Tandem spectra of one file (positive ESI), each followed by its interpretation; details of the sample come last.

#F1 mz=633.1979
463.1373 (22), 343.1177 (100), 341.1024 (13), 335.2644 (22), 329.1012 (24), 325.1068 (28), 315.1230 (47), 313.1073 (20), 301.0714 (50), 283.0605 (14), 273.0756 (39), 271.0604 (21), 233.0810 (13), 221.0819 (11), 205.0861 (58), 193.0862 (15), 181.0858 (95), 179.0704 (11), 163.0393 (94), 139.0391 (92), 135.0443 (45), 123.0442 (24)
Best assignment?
C34H33O12+; most likely C34H32O12 as [M+H]+. No structure assigned. Observed at 380 s.

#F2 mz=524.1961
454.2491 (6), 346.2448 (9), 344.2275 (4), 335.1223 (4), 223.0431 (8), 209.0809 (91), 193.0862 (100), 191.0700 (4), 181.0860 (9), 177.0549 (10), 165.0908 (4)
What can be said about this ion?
Unassigned. Observed at 325 s.

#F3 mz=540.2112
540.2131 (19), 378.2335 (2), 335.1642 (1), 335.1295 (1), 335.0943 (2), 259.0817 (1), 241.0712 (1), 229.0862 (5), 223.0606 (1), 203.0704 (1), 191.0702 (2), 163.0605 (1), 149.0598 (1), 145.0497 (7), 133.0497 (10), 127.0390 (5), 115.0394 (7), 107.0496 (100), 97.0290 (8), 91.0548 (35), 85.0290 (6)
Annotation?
C25H34NO12+; most likely C25H30O12 as [M+NH4]+. No structure assigned. Observed at 324 s.

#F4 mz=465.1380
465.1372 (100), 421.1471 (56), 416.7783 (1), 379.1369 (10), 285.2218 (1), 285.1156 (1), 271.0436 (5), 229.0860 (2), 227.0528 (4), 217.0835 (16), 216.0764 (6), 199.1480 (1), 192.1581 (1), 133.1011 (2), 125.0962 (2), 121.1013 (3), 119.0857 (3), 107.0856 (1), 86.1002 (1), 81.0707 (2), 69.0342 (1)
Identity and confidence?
C20H26NaO11+; most likely C20H26O11 as [M+Na]+. No structure assigned. Observed at 323 s.
Ranked candidates for C20H26O11 [M+Na]+: CC=Cc1cc(OC)c(OC2OC(COC(=O)CC(=O)O)C(O)C(O)C2O)c(OC)c1 (in silico) 0.18; not listed 0.82

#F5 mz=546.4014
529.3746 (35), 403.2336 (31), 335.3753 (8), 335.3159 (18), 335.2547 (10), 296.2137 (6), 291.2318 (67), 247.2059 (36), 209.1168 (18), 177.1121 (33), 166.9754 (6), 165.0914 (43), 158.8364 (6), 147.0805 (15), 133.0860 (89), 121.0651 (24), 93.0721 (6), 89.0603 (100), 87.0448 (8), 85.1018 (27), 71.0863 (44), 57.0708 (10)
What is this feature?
Level 3: related to the [M+NH4]+ ion of Nonoxynol-9, CCCCCCCCCc1ccc(OCCOCCOCCOCCOCCOCCOCCOCCOCCO)cc1, with -C4H8O2 (-88.0524 Da). Likely C29H52O8, observed as [M+NH4]+. The formula is firmer than the structure. Observed at 422 s.

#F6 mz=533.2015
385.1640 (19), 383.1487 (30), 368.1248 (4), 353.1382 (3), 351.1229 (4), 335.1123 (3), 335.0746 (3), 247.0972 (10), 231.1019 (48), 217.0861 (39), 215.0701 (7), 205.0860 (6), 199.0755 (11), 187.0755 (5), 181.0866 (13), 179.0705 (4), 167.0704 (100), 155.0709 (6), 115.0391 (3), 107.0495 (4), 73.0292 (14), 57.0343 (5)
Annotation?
Ion formula C27H33O11+; adduct and structure open. Observed at 340 s.

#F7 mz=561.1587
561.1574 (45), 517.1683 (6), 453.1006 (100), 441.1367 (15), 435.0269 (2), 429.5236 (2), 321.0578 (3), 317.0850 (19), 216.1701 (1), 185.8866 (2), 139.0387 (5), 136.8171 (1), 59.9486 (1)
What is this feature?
C25H30NaO13+; most likely C25H30O13 as [M+Na]+. No structure assigned. Observed at 331 s.

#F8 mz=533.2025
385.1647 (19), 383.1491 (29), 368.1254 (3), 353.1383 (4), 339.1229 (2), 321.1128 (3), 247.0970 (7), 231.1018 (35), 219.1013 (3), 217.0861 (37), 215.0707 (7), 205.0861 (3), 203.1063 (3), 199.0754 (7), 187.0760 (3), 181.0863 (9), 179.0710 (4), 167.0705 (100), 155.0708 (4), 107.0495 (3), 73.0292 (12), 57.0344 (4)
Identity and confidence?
Ion formula C27H33O11+; adduct and structure open. Observed at 342 s.

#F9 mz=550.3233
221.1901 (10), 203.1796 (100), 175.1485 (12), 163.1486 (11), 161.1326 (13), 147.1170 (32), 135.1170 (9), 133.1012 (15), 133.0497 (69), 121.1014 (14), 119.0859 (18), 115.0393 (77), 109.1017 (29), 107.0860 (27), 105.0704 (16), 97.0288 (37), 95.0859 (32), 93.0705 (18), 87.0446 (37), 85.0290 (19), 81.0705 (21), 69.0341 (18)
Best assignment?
C26H48NO11+; most likely C26H44O11 as [M+NH4]+. No structure assigned. Observed at 333 s.

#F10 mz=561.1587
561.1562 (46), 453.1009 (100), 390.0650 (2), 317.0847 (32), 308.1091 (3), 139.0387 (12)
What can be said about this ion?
C25H30NaO13+; most likely C25H30O13 as [M+Na]+. No structure assigned. Observed at 334 s.

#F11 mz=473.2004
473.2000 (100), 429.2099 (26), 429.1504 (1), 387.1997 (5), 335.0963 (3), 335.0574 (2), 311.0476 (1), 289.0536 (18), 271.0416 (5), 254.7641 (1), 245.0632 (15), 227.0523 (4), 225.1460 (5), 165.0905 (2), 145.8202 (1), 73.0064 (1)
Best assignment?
C20H34NaO11+; most likely C20H34O11 as [M+Na]+. No structure assigned. Class: Fatty Acyls. Observed at 352 s.

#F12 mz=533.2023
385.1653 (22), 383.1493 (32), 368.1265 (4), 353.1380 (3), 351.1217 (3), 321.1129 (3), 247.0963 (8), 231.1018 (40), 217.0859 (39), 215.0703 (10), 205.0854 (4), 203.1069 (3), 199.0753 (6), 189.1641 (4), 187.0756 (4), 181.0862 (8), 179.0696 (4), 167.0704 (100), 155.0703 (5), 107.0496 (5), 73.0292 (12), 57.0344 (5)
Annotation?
Ion formula C27H33O11+; adduct and structure open. Observed at 343 s.

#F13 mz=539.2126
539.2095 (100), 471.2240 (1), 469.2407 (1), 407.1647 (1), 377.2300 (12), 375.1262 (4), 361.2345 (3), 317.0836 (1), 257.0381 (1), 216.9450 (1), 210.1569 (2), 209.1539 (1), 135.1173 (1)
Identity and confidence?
No confident match or formula. Observed at 323 s.

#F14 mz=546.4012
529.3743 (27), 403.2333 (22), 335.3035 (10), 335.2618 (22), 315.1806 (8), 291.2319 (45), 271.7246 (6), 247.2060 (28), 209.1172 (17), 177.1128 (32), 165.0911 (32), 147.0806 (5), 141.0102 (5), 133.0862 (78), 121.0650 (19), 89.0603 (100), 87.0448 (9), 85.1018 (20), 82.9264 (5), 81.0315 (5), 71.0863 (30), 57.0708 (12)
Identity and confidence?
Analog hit: Nonoxynol-9 | CCCCCCCCCc1ccc(OCCOCCOCCOCCOCCOCCOCCOCCOCCO)cc1 | [M+NH4]+ | delta -88.0524 | -C4H8O2. Formula C29H52O8, [M+NH4]+. The link is tentative. Observed at 425 s.

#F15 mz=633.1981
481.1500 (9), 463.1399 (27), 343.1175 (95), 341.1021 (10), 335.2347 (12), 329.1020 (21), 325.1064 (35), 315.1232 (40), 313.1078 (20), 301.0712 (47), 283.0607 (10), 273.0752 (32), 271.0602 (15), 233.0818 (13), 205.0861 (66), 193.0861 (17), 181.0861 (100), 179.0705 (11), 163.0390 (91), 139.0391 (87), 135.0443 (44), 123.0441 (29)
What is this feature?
C34H33O12+; most likely C34H32O12 as [M+H]+. No structure assigned. Observed at 379 s.

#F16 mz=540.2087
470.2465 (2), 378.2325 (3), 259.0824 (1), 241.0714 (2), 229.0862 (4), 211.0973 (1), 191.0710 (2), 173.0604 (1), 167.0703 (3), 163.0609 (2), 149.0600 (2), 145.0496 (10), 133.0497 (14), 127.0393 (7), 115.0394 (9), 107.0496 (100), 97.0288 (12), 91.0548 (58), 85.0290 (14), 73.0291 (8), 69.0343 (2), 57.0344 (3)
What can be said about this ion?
C25H34NO12+; most likely C25H30O12 as [M+NH4]+. No structure assigned. Observed at 325 s.

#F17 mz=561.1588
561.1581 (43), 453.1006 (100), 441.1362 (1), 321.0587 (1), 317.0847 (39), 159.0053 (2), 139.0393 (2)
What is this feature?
C25H30NaO13+; most likely C25H30O13 as [M+Na]+. No structure assigned. Observed at 333 s.

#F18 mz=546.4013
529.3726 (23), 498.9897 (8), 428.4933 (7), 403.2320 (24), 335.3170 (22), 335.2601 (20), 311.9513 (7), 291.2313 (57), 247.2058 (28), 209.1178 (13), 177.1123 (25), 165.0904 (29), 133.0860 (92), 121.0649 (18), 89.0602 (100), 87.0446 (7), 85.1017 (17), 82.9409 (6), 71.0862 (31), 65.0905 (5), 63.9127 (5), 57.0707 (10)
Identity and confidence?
Ion formula C29H56NO8+; adduct and structure open. Class: Benzene and substituted derivatives. Observed at 421 s.

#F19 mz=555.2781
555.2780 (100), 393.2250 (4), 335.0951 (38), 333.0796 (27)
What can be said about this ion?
Ion formula C26H44NaO11+; adduct and structure open. Observed at 326 s.

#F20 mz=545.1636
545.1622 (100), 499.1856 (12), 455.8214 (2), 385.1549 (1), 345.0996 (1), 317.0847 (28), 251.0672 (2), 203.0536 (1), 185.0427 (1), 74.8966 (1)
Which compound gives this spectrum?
C25H30NaO12+; most likely C25H30O12 as [M+Na]+. No structure assigned. Observed at 326 s.

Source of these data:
Sample origin: Quercus rubra
Acquired on: Orbitrap Fusion
Sample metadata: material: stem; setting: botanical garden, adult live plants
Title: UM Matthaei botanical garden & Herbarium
